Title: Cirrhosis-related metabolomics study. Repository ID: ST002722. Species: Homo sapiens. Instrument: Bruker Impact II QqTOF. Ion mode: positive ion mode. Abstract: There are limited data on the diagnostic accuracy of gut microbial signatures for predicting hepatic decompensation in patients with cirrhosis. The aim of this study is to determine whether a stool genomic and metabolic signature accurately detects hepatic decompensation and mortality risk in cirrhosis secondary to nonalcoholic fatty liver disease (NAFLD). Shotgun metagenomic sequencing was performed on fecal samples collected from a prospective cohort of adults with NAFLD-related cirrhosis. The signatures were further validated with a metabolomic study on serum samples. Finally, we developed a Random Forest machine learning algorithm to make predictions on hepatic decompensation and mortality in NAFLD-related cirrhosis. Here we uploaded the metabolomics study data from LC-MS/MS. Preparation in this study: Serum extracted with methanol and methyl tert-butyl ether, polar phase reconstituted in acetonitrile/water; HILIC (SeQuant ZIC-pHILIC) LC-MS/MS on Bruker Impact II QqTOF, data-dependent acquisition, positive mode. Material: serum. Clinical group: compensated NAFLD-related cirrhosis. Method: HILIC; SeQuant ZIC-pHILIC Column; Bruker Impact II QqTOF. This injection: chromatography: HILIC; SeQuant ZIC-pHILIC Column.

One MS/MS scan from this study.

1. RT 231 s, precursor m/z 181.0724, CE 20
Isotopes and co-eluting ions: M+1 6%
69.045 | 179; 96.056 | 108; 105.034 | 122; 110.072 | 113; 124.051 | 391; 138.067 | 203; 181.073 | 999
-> Likely formula C7H8N4O2 ([M+H]+, ion C7H9N4O2+). Class: Imidazopyrimidines. Confidence 1.00.
Peak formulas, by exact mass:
181.073 C7H9N4O2+ precursor
138.067 C6H8N3O+ (loss of HNCO)
124.051 C5H6N3O+ (loss of C2H3NO)
110.072 C5H8N3+ (loss of C2HNO2)
96.056 C4H6N3+ (loss of C3H3NO2)
69.045 C3H5N2+ (loss of C4H4N2O2)
Possible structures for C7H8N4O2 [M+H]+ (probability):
0.23 Theophylline, Cn1c(=O)c2[nH]cnc2n(C)c1=O
0.10 1-methyl-8-methylidene-7,9-dihydro-3H-purine-2,6-dione, C=C1Nc2[nH]c(=O)n(C)c(=O)c2N1
0.06 Theobromine, Cn1cnc2c1c(=O)[nH]c(=O)n2C
0.06 Paraxanthine, Cn1c(O)nc2ncn(C)c2c1=O
0.03 Cn1c(O)nc2c1cnc(=O)n2C (in silico)
0.52 other
